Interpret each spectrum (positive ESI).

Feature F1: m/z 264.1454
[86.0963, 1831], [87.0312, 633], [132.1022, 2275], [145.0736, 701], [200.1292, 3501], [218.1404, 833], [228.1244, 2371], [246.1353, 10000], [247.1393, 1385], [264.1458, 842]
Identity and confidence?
C11H22NO6+; most likely C11H21NO6 as [M+H]+. No structure assigned. tR 32 s.
Candidates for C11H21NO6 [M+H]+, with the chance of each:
CC(C)CC(NCC(=O)C(O)C(O)CO)C(=O)O (0.08)
CC(C)CC(NC1OC(CO)C(O)C1O)C(=O)O (in silico) (0.03)
CC(C)CC(NC(=O)CC(O)C(O)CO)C(=O)O (in silico) (0.03)
other (0.86)
Fragment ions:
86.0963 = C5H12N+ loss of C6H10O6
132.1022 = C6H14NO2+ loss of C5H8O4
200.1292 = C10H18NO3+ loss of CH2O2 + H2O
218.1404 = C10H20NO4+ loss of CH2O2
228.1244 = C11H18NO4+ loss of 2 H2O
246.1353 = C11H20NO5+ loss of H2O
264.1458 = C11H22NO6+ (precursor)

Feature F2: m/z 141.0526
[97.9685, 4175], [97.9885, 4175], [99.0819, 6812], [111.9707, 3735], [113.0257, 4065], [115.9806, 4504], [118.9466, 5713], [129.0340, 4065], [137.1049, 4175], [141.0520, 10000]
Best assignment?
Unknown. tR 93 s.

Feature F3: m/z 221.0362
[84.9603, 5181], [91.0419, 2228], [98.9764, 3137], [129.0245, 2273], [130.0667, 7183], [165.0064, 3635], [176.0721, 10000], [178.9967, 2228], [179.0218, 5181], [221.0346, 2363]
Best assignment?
Unassigned. tR 95 s.

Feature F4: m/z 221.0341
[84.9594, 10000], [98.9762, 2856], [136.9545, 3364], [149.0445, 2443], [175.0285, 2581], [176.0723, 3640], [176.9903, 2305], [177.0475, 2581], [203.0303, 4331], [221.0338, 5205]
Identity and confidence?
Not annotated. tR 97 s.

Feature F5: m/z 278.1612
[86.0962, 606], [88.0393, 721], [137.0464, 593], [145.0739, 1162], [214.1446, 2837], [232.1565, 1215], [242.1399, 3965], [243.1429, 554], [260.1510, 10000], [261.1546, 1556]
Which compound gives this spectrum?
C12H24NO6+; most likely C12H23NO6 as [M+H]+. No structure assigned. tR 116 s.
Fragment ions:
86.0962 = C5H12N+ loss of C7H12O6
88.0393 = C3H6NO2+ loss of C9H18O4
214.1446 = C11H20NO3+ loss of CH2O2 + H2O
232.1565 = C11H22NO4+ loss of CH2O2
242.1399 = C12H20NO4+ loss of 2 H2O
260.1510 = C12H22NO5+ loss of H2O

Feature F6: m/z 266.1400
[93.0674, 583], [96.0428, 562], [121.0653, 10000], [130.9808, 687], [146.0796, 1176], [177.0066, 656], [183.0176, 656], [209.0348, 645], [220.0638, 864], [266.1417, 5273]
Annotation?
Unknown. tR 126 s.

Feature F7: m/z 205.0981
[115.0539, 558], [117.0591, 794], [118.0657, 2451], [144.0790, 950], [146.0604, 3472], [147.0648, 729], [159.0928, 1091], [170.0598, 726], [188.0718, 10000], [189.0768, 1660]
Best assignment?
[M+H]+ of C11H12N2O2. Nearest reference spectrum Tryptophan, NC(Cc1c[nH]c2ccccc12)C(=O)O; the fit is partial, so an isomer is as likely. Alternative with the same formula: O=C(O)CNCc1c[nH]c2ccccc12. tR 147 s.
Fragment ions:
115.0539 = C9H7+ loss of C2H6N2O2
118.0657 = C8H8N+ loss of C3H5NO2
146.0604 = C9H8NO+ loss of C2H5NO
159.0928 = C10H11N2+ loss of CH2O2
170.0598 = C11H8NO+ loss of H2O + NH3
188.0718 = C11H10NO2+ loss of NH3

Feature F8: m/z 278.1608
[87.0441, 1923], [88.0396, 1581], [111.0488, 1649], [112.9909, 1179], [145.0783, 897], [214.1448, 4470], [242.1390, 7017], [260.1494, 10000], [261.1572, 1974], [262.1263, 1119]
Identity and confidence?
C12H24NO6+; most likely C12H23NO6 as [M+H]+. No structure assigned. tR 148 s.
Fragment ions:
87.0441 = C4H7O2+ loss of C8H17NO4
88.0396 = C3H6NO2+ loss of C9H18O4
214.1448 = C11H20NO3+ loss of CH2O2 + H2O
242.1390 = C12H20NO4+ loss of 2 H2O
260.1494 = C12H22NO5+ loss of H2O

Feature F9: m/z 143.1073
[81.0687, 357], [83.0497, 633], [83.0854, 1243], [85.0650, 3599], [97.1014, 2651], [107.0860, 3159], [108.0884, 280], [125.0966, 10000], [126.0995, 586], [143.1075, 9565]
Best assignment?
C8H15O2+; most likely C8H14O2 as [M+H]+. No structure assigned. tR 157 s.
Fragment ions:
83.0497 = C5H7O+ loss of C3H8O
83.0854 = C6H11+ loss of C2H4O2
85.0650 = C5H9O+ loss of C3H6O
97.1014 = C7H13+ loss of CH2O2
107.0860 = C8H11+ loss of 2 H2O
125.0966 = C8H13O+ loss of H2O
143.1075 = C8H15O2+ (precursor)

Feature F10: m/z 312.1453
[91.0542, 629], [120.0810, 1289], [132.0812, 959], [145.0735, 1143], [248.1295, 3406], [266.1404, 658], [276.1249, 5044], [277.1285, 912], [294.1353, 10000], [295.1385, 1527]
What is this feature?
C15H22NO6+; most likely C15H21NO6 as [M+H]+. No structure assigned. tR 157 s.
Candidates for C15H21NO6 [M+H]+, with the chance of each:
CC1OC(O)(CNC(Cc2ccccc2)C(=O)O)C(O)C1O (in silico) (0.13)
other (0.87)
Fragment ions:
91.0542 = C7H7+
120.0810 = C8H10N+ loss of C7H12O6
132.0812 = C9H10N+ loss of C6H12O6
248.1295 = C14H18NO3+ loss of CH2O2 + H2O
266.1404 = C14H20NO4+ loss of CH2O2
276.1249 = C15H18NO4+ loss of 2 H2O
294.1353 = C15H20NO5+ loss of H2O

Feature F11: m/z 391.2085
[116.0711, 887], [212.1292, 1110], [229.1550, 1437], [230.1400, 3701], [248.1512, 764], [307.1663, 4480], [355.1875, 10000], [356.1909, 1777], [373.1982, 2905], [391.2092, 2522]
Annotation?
C17H31N2O8+; most likely C17H30N2O8 as [M+H]+. No structure assigned. tR 158 s.
Candidates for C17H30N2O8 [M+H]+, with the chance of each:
CC(C)CC(NCC(=O)C(O)C(O)C(O)CO)C(=O)N1CCCC1C(=O)O (in silico) (0.17)
CCC(C)C(NCC(=O)C(O)C(O)C(O)CO)C(=O)N1CCCC1C(=O)O (in silico) (0.03)
other (0.80)
Fragment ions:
116.0711 = C5H10NO2+
212.1292 = C11H18NO3+ loss of C6H13NO5
229.1550 = C11H21N2O3+ loss of C6H10O5
230.1400 = C11H20NO4+ loss of C6H11NO4
248.1512 = C11H22NO5+ loss of C6H9NO3
307.1663 = C16H23N2O4+ loss of CH8O4
355.1875 = C17H27N2O6+ loss of 2 H2O
373.1982 = C17H29N2O7+ loss of H2O
391.2092 = C17H31N2O8+ (precursor)

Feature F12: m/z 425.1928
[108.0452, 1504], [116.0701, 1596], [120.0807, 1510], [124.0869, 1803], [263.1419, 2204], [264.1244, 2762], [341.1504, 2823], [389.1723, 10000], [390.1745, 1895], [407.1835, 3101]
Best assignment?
C20H29N2O8+; most likely C20H28N2O8 as [M+H]+. No structure assigned. tR 166 s.
Candidates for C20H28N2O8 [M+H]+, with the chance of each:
O=C(CNC(Cc1ccccc1)C(=O)N1CCCC1C(=O)O)C(O)C(O)C(O)CO (in silico) (0.11)
O=C(O)C1CCCN1C(=O)C(Cc1ccccc1)NCC1(O)OC(CO)C(O)C1O (in silico) (0.04)
other (0.85)
Fragment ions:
108.0452 = C6H6NO+
116.0701 = C5H10NO2+
120.0807 = C8H10N+
264.1244 = C14H18NO4+ loss of C6H11NO4
341.1504 = C19H21N2O4+ loss of CH8O4
389.1723 = C20H25N2O6+ loss of 2 H2O
407.1835 = C20H27N2O7+ loss of H2O

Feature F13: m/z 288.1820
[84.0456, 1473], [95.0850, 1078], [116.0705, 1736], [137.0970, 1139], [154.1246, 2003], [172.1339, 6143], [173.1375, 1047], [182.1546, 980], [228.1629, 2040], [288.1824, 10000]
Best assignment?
Ion formula C14H26NO5+; adduct and structure open. tR 175 s.
Fragment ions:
84.0456 = C4H6NO+
95.0850 = C7H11+ loss of C7H15NO5
116.0705 = C5H10NO2+ loss of C9H16O3
137.0970 = C9H13O+ loss of C5H13NO4
172.1339 = C9H18NO2+ loss of C5H8O3
182.1546 = C11H20NO+ loss of C3H6O4
288.1824 = C14H26NO5+ (precursor)

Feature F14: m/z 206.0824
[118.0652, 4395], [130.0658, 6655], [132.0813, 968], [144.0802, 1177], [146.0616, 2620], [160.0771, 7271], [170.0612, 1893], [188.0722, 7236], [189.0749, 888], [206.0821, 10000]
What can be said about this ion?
[M+H]+, C11H11NO3, O=C(O)C(O)Cc1c[nH]c2ccccc12, Indolelactic acid [level 2]. tR 177 s.
Fragment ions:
118.0652 = C8H8N+ (piece *c1c[nH]c2ccccc12)
130.0658 = C9H8N+ indolylmethyl (quinolinium)
132.0813 = C9H10N+ (piece *Cc1c[nH]c2ccccc12)
160.0771 = C10H10NO+ loss of CH2O2
170.0612 = C11H8NO+ loss of 2 H2O
188.0722 = C11H10NO2+ loss of H2O
206.0821 = C11H12NO3+ (precursor)

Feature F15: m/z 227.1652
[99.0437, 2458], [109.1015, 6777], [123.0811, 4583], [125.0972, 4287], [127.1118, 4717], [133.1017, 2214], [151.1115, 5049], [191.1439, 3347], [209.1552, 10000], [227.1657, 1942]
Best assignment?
C13H23O3+; most likely C13H22O3 as [M+H]+. No structure assigned. tR 178 s.
Candidates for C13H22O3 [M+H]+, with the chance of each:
6,6-dimethyl-2,5,10-undecanetrione, CC(=O)CCCC(C)(C)C(=O)CCC(C)=O (0.19)
other (0.81)
Fragment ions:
99.0437 = C5H7O2+ loss of C8H16O
109.1015 = C8H13+ loss of C5H10O3
123.0811 = C8H11O+ loss of C5H12O2
125.0972 = C8H13O+ loss of C5H10O2
127.1118 = C8H15O+ loss of C5H8O2
133.1017 = C10H13+ loss of C3H10O3
151.1115 = C10H15O+ loss of C3H8O2
191.1439 = C13H19O+ loss of 2 H2O
209.1552 = C13H21O2+ loss of H2O
227.1657 = C13H23O3+ (precursor)

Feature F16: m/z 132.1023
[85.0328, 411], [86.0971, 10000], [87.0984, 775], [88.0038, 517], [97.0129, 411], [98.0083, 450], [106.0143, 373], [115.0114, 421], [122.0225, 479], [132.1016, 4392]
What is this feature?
C6H14NO2+; most likely C6H13NO2 as [M+H]+. No structure assigned. tR 191 s.
Candidates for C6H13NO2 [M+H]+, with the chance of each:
Leucine, CC(C)CC(N)C(=O)O (0.13)
Isoleucine, CCC(C)C(N)C(=O)O (0.06)
Norleucine, CCCCC(N)C(=O)O (0.04)
other (0.77)
Fragment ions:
86.0971 = C5H12N+ loss of CH2O2
132.1016 = C6H14NO2+ (precursor)

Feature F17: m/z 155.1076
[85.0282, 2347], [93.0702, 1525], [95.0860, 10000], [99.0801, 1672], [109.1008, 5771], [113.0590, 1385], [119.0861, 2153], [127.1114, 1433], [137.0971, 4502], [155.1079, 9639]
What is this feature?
Ion formula C9H15O2+; adduct and structure open. tR 195 s.
Fragment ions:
85.0282 = C4H5O2+ loss of C5H10
93.0702 = C7H9+ loss of C2H6O2
95.0860 = C7H11+ loss of C2H4O2
99.0801 = C6H11O+ loss of C3H4O
109.1008 = C8H13+ loss of CH2O2
119.0861 = C9H11+ loss of 2 H2O
127.1114 = C8H15O+ loss of CO
137.0971 = C9H13O+ loss of H2O
155.1079 = C9H15O2+ (precursor)

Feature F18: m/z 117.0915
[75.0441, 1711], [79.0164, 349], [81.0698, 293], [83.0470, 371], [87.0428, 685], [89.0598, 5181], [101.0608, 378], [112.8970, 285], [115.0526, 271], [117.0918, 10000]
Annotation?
C6H13O2+; most likely C6H12O2 as [M+H]+. No structure assigned. tR 196 s.
Candidates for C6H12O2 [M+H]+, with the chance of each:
hexanoate, CCCCCC(=O)O (0.37)
4-Methylvaleric acid, CC(C)CCC(=O)O (0.07)
2-Methylvaleric Acid, CCCC(C)C(=O)O (0.04)
2,2-dimethylbutyric acid, CCC(C)(C)C(=O)O (0.03)
2-ethylbutyric acid, CCC(CC)C(=O)O (0.03)
other (0.46)
Fragment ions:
75.0441 = C3H7O2+ loss of C3H6
81.0698 = C6H9+ loss of 2 H2O
89.0598 = C4H9O2+ loss of C2H4
101.0608 = C5H9O2+ loss of CH4
117.0918 = C6H13O2+ (precursor)

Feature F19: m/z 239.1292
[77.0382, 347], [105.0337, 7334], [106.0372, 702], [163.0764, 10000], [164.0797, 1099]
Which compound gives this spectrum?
C13H19O4+; most likely C13H18O4 as [M+H]+. No structure assigned. tR 212 s.
Candidates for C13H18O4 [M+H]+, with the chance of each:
1-(2-hydroxypropoxy)propan-2-yl benzoate, CC(O)COCC(C)OC(=O)c1ccccc1 (0.30)
3-(3-hydroxypropoxy)propyl benzoate, O=C(OCCCOCCCO)c1ccccc1 (0.12)
2-(2-hydroxypropoxy)propyl benzoate, CC(O)COC(C)COC(=O)c1ccccc1 (0.06)
1-(1-hydroxypropan-2-yloxy)propan-2-yl benzoate, CC(CO)OCC(C)OC(=O)c1ccccc1 (0.06)
2-(1-hydroxypropan-2-yloxy)propyl benzoate, CC(CO)OC(C)COC(=O)c1ccccc1 (0.03)
other (0.43)
Fragment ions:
105.0337 = C7H5O+ loss of C6H14O3
163.0764 = C10H11O2+ loss of C3H8O2

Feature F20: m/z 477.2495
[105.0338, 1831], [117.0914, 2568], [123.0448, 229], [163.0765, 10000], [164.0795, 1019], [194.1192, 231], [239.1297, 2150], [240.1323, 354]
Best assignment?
Ion formula C26H37O8+; adduct and structure open. Class: Benzene and substituted derivatives. tR 217 s.
Candidates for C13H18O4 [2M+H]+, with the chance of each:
1-(2-hydroxypropoxy)propan-2-yl benzoate, CC(O)COCC(C)OC(=O)c1ccccc1 (0.30)
3-(3-hydroxypropoxy)propyl benzoate, O=C(OCCCOCCCO)c1ccccc1 (0.12)
1-(1-hydroxypropan-2-yloxy)propan-2-yl benzoate, CC(CO)OCC(C)OC(=O)c1ccccc1 (0.08)
2-(2-hydroxypropoxy)propyl benzoate, CC(O)COC(C)COC(=O)c1ccccc1 (0.07)
other (0.43)
Fragment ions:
105.0338 = C7H5O+
117.0914 = C6H13O2+
163.0765 = C10H11O2+
239.1297 = C13H19O4+

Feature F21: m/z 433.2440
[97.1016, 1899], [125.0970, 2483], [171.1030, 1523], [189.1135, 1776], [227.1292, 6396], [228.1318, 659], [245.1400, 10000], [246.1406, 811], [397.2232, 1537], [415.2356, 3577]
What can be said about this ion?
Best ion formula, uncertain: C21H37O9+. tR 218 s.
Fragment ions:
97.1016 = C7H13+
125.0970 = C8H13O+
171.1030 = C9H15O3+
189.1135 = C9H17O4+
227.1292 = C12H19O4+
245.1400 = C12H21O5+ loss of C9H16O4
397.2232 = C21H33O7+ loss of 2 H2O
415.2356 = C21H35O8+ loss of H2O

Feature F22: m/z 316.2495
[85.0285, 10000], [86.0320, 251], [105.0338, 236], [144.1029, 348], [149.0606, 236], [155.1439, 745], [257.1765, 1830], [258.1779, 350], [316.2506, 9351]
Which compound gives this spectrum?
Lipid: CAR 10:0 (C17H33NO4, [M+H]+). tR 219 s.
Fragment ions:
85.0285 = C4H5O2+
155.1439 = C10H19O+ loss of C7H15NO3
257.1765 = C14H25O4+ loss of C3H9N
316.2506 = C17H34NO4+ (precursor)

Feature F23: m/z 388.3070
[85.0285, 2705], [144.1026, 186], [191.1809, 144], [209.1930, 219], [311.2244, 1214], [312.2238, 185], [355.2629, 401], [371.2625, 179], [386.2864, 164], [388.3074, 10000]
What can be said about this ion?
Level 3: CAR 14:0;O | C21H41NO5 | [M+H]+. tR 226 s.
Fragment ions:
85.0285 = C4H5O2+
144.1026 = C7H14NO2+
191.1809 = C14H23+ loss of C7H19NO5
311.2244 = C18H31O4+ loss of C3H11NO
388.3074 = C21H42NO5+ (precursor)

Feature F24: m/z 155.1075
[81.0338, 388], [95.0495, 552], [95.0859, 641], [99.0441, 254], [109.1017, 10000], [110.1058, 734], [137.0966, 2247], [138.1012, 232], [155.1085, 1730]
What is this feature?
Ion formula C9H15O2+; adduct and structure open. tR 229 s.
Fragment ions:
95.0495 = C6H7O+ loss of C3H8O
95.0859 = C7H11+ loss of C2H4O2
109.1017 = C8H13+ loss of CH2O2
137.0966 = C9H13O+ loss of H2O
155.1085 = C9H15O2+ (precursor)

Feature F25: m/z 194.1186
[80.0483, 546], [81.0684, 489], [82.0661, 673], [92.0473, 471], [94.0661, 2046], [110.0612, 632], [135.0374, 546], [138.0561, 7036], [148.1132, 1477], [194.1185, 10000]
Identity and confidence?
C11H16NO2+; most likely C11H15NO2 as [M+H]+. No structure assigned. tR 230 s.
Candidates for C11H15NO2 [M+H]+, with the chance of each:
Butyl 4-aminobenzoate, CCCCOC(=O)c1ccc(N)cc1 (0.21)
4-(Butylamino)benzoic acid, CCCCNc1ccc(C(=O)O)cc1 (0.04)
other (0.75)
Fragment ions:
82.0661 = C5H8N+ loss of C6H8O2
94.0661 = C6H8N+ loss of C5H8O2
110.0612 = C6H8NO+ loss of C5H8O
138.0561 = C7H8NO2+ loss of C4H8
148.1132 = C10H14N+ loss of CH2O2
194.1185 = C11H16NO2+ (precursor)

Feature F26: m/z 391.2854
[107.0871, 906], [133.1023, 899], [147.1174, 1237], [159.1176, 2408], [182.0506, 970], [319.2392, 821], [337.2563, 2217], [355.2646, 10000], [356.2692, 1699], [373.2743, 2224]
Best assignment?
Ion formula C24H39O4+; adduct and structure open. tR 231 s.
Fragment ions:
133.1023 = C10H13+
147.1174 = C11H15+
159.1176 = C12H15+
355.2646 = C24H35O2+ loss of 2 H2O
373.2743 = C24H37O3+ loss of H2O

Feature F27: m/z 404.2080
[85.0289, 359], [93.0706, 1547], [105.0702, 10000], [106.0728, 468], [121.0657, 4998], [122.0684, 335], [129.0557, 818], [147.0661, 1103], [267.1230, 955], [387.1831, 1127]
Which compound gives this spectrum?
C22H30NO6+; most likely C22H26O6 as [M+NH4]+. No structure assigned. tR 245 s.
Candidates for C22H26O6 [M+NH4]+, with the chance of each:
Cc1ccc(C2OC3COC(c4ccc(C)cc4)OC3C(C(O)CO)O2)cc1 (0.46)
Cc1ccc(C2OCC(C(O)C(O)C3COC(c4ccc(C)cc4)O3)O2)cc1 (0.08)
Cc1ccccc1C1OC2COC(c3ccccc3C)OC2C(C(O)CO)O1 (0.05)
Cc1ccc(C2OCC(C3OC(c4ccc(C)cc4)OC3C(O)CO)O2)cc1 (0.05)
other (0.36)
Fragment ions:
93.0706 = C7H9+
105.0702 = C8H9+
121.0657 = C8H9O+
129.0557 = C6H9O3+
147.0661 = C6H11O4+
267.1230 = C14H19O5+ loss of C8H11NO
387.1831 = C22H27O6+ loss of NH3

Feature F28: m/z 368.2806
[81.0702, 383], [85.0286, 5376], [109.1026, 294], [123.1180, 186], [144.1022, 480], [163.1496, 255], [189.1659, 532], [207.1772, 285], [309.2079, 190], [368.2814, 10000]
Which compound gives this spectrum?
Fragments are those of a acylcarnitine. Mass fits CAR 14:2, C21H37NO4, as [M+H]+. The chain is known only by its carbons and double bonds. tR 249 s.
Fragment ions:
81.0702 = C6H9+
85.0286 = C4H5O2+
109.1026 = C8H13+
144.1022 = C7H14NO2+
163.1496 = C12H19+
368.2814 = C21H38NO4+ (precursor)

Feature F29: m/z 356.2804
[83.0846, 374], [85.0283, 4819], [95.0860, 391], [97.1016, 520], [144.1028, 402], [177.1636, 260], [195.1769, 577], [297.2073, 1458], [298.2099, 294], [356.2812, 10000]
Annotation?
[M+H]+ of CAR 13:1, C20H37NO4 (rule-based lipid annotation). tR 251 s.
Fragment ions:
85.0283 = C4H5O2+
95.0860 = C7H11+
97.1016 = C7H13+
144.1028 = C7H14NO2+
177.1636 = C13H21+ loss of C7H17NO4
297.2073 = C17H29O4+ loss of C3H9N
356.2812 = C20H38NO4+ (precursor)

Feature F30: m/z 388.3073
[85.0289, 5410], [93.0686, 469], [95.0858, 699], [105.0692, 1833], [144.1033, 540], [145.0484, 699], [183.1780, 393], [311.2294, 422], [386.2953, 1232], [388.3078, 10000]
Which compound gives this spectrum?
Level 3: CAR 14:0;O | C21H41NO5 | [M+H]+. tR 251 s.
Fragment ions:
85.0289 = C4H5O2+
95.0858 = C7H11+
144.1033 = C7H14NO2+
388.3078 = C21H42NO5+ (precursor)

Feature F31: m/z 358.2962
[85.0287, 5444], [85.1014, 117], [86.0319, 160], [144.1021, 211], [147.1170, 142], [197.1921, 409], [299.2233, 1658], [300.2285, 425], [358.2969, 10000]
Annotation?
Lipid: CAR 13:0 (C20H39NO4, [M+H]+). tR 263 s.
Fragment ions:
85.0287 = C4H5O2+
299.2233 = C17H31O4+ loss of C3H9N
358.2969 = C20H40NO4+ (precursor)

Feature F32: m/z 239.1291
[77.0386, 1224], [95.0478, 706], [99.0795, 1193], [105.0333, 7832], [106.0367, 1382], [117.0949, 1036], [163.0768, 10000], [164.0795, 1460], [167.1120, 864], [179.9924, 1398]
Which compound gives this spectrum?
C13H19O4+; most likely C13H18O4 as [M+H]+. No structure assigned. tR 263 s.
Candidates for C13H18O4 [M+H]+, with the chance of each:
1-(2-hydroxypropoxy)propan-2-yl benzoate, CC(O)COCC(C)OC(=O)c1ccccc1 (0.19)
other (0.81)
Fragment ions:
77.0386 = C6H5+ loss of C7H14O4
105.0333 = C7H5O+ loss of C6H14O3
163.0768 = C10H11O2+ loss of C3H8O2

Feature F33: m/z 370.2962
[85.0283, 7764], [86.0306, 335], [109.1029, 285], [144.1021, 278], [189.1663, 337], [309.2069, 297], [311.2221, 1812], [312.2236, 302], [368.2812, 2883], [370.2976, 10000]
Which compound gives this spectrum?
[M+H]+ of CAR 14:1, C21H39NO4 (rule-based lipid annotation). Double-bond position and branching are not determined. tR 264 s.
Fragment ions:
85.0283 = C4H5O2+
311.2221 = C18H31O4+ loss of C3H9N
370.2976 = C21H40NO4+ (precursor)

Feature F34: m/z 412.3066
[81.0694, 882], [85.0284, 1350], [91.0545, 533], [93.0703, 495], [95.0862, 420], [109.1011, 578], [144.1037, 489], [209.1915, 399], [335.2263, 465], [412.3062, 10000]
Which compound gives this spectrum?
Lipid: CAR 16:2;O (C23H41NO5, [M+H]+). tR 267 s.
Fragment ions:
81.0694 = C6H9+
85.0284 = C4H5O2+
91.0545 = C7H7+
93.0703 = C7H9+
95.0862 = C7H11+
109.1011 = C8H13+
209.1915 = C14H25O+
412.3062 = C23H42NO5+ (precursor)

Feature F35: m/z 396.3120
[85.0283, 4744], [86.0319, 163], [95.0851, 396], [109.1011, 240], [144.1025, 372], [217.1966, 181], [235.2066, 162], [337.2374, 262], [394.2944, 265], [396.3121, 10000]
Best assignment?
[M+H]+ of CAR 16:2, C23H41NO4 (rule-based lipid annotation). tR 279 s.
Fragment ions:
85.0283 = C4H5O2+
95.0851 = C7H11+
109.1011 = C8H13+
144.1025 = C7H14NO2+
337.2374 = C20H33O4+ loss of C3H9N
396.3121 = C23H42NO4+ (precursor)

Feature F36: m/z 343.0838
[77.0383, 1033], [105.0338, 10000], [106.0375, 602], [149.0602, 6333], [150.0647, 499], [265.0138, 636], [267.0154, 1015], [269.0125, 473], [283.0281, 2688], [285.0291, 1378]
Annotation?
No confident match or formula. tR 287 s.

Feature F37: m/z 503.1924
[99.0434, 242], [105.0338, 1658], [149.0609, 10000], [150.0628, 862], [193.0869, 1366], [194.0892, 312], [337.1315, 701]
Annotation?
C26H31O10+; most likely C26H30O10 as [M+H]+. No structure assigned. tR 295 s.
Candidates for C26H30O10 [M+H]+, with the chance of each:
O=C(CCC(=O)OCCOCCOC(=O)c1ccccc1)OCCOCCOC(=O)c1ccccc1 (in silico) (0.22)
other (0.78)
Fragment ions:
105.0338 = C7H5O+
149.0609 = C9H9O2+
193.0869 = C11H13O3+

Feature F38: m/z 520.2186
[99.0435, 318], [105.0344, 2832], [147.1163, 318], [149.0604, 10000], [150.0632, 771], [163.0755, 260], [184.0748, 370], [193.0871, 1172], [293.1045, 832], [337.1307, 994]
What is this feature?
C26H34NO10+; most likely C26H30O10 as [M+NH4]+. No structure assigned. tR 296 s.
Candidates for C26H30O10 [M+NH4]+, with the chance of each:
O=C(CCC(=O)OCCOCCOC(=O)c1ccccc1)OCCOCCOC(=O)c1ccccc1 (in silico) (0.23)
other (0.77)
Fragment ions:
105.0344 = C7H5O+
149.0604 = C9H9O2+
193.0871 = C11H13O3+
293.1045 = C15H17O6+
337.1307 = C17H21O7+ loss of C9H13NO3

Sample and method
Sample origin: Homo sapiens
Acquired on: maXis
Extract: ethanol extraction
Clinical group: rotavirus vaccine non-responder
Recent antibiotic use: <6 months
Material: stool
Project: CMI - UVA Fecal Metabolomics 10.11.2018
